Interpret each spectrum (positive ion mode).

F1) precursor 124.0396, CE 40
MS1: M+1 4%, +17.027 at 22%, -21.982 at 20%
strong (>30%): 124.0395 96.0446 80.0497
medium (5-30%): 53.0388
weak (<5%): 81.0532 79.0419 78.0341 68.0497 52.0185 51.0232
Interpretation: [M+H]+, C6H5NO2, O=C(O)c1cccnc1, nicotinic acid [level 2] The isomer Isonicotinic acid (O=C(O)c1ccncc1) fits about as well. Eluted at 107 s.
Assigned peaks: 52.0185 C3H2N+ loss of C3H4O2 | 53.0388 C4H5+ loss of C2HNO2 | 68.0497 C4H6N+ loss of C2O2 | 78.0341 C5H4N+ loss of CH2O2 | 80.0497 C5H6N+ loss of CO2 | 96.0446 C5H6NO+ loss of CO | 124.0395 C6H6NO2+ precursor

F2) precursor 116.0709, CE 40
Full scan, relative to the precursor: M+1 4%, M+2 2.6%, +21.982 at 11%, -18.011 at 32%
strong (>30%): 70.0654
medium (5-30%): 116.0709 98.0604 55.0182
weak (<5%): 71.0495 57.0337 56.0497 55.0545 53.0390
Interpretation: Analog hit: 5-aminolevulinic acid | NCC(=O)CCC(=O)O | [M+H]+ | delta -15.9949 | -O. (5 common, 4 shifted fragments) Likely C5H9NO2, observed as [M+H]+. Suggests one oxygen fewer (a deoxy form). The scaffold is a hypothesis. Eluted at 100 s.
Assigned peaks: 53.0390 C4H5+ loss of CH5NO2 | 55.0182 C3H3O+ loss of C2H7NO | 55.0545 C4H7+ loss of CH3NO2 | 56.0497 C3H6N+ loss of C2H4O2 | 57.0337 C3H5O+ loss of C2H5NO | 70.0654 C4H8N+ loss of CH2O2 | 71.0495 C4H7O+ loss of CH3NO | 98.0604 C5H8NO+ loss of H2O | 116.0709 C5H10NO2+ precursor

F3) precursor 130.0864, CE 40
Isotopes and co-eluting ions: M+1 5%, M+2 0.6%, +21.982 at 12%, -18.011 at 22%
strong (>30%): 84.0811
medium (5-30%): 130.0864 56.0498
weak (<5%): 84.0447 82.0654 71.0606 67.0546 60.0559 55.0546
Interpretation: Ion C6H12NO2+, likely [M+H]+ of C6H11NO2; structure open. Eluted at 105 s.
Structure candidates for C6H11NO2 [M+H]+, most likely first: Pipecolic acid, O=C(O)C1CCCCN1 38% | cycloleucine, NC1(C(=O)O)CCCC1 4% | N-Methyl-L-proline, CN1CCCC1C(=O)O 4% | something else 54%
Assigned peaks: 56.0498 C3H6N+ loss of C3H6O2 | 84.0447 C4H6NO+ loss of C2H6O | 84.0811 C5H10N+ loss of CH2O2 | 130.0864 C6H12NO2+ precursor

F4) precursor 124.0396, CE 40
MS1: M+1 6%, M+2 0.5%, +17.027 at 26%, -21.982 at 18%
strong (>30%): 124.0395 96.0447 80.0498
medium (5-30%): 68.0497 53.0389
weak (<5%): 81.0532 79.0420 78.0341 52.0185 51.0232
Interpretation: [M+H]+ of nicotinic acid (C6H5NO2); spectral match. O=C(O)c1cccnc1 Alternative with the same formula: Isonicotinic acid (O=C(O)c1ccncc1). Eluted at 100 s.
Assigned peaks: 52.0185 C3H2N+ loss of C3H4O2 | 53.0389 C4H5+ loss of C2HNO2 | 68.0497 C4H6N+ loss of C2O2 | 78.0341 C5H4N+ loss of CH2O2 | 80.0498 C5H6N+ loss of CO2 | 96.0447 C5H6NO+ loss of CO | 124.0395 C6H6NO2+ precursor

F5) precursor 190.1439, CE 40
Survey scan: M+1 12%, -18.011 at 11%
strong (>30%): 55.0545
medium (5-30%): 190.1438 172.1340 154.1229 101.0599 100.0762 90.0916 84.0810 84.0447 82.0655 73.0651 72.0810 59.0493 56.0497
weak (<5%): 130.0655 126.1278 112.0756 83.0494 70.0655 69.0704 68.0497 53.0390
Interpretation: Ion C9H20NO3+, likely [M+H]+ of C9H19NO3; structure open. Eluted at 104 s.
Assigned peaks: 55.0545 C4H7+ | 56.0497 C3H6N+ | 59.0493 C3H7O+ | 70.0655 C4H8N+ | 72.0810 C4H10N+ | 73.0651 C4H9O+ | 82.0655 C5H8N+ | 84.0447 C4H6NO+ | 84.0810 C5H10N+ | 90.0916 C4H12NO+ | 100.0762 C5H10NO+ loss of C4H10O2 | 101.0599 C5H9O2+ loss of C4H11NO | 154.1229 C9H16NO+ loss of 2 H2O | 172.1340 C9H18NO2+ loss of H2O | 190.1438 C9H20NO3+ precursor

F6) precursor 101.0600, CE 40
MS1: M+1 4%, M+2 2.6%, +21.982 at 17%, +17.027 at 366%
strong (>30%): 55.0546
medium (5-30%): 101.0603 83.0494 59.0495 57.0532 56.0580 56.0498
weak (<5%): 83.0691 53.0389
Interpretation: Ion C5H9O2+, likely [M+H]+ of C5H8O2; structure open. Eluted at 106 s.
Structure candidates for C5H8O2 [M+H]+, most likely first: 5-valerolactone, O=C1CCCCO1 22% | Gamma-Valerolactone, CC1CCC(=O)O1 5% | something else 73%
Assigned peaks: 53.0389 C4H5+ loss of CH4O2 | 55.0546 C4H7+ loss of CH2O2 | 59.0495 C3H7O+ loss of C2H2O | 83.0494 C5H7O+ loss of H2O | 101.0603 C5H9O2+ precursor

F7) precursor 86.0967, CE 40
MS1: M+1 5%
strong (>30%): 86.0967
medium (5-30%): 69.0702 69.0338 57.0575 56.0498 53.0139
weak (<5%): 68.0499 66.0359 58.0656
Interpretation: Composition C5H12N+; not identified further. Possibly formed in the source. Eluted at 102 s.
Assigned peaks: 56.0498 C3H6N+ loss of C2H6 | 58.0656 C3H8N+ loss of C2H4 | 69.0702 C5H9+ loss of NH3 | 86.0967 C5H12N+ precursor

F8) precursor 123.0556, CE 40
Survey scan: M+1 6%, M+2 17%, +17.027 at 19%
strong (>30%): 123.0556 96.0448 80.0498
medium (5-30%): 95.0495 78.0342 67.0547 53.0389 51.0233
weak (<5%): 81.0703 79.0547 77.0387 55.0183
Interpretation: C6H6N2O, seen as [M+H]+. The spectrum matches Nicotinamide, NC(=O)c1cccnc1 (MSI level 2). A positional isomer or stereoisomer could give the same spectrum. Eluted at 99 s.
Assigned peaks: 53.0389 C4H5+ loss of C2H2N2O | 78.0342 C5H4N+ loss of CH3NO | 80.0498 C5H6N+ loss of HNCO | 96.0448 C5H6NO+ loss of HCN | 123.0556 C6H7N2O+ precursor

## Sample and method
Sample origin: Homo sapiens
Acquired on: Thermo Fusion Tribrid Orbitrap
Study design: Untargeted metabolomics of human feces was used to find candidate activators of the aryl hydrocarbon receptor produced by gut microbiota. Feces came from people at risk for cardiovascular disease in a crossover feeding trial with defined diets.
Material: feces
Extract: 80% methanol with 0.1% formic acid
This injection: chromatography: Reversed phase; BEH C18 column (2.1 × 100 mm, 1.7 µm particle size; ); treatment: defined diet
Study: Global profiling for human feces
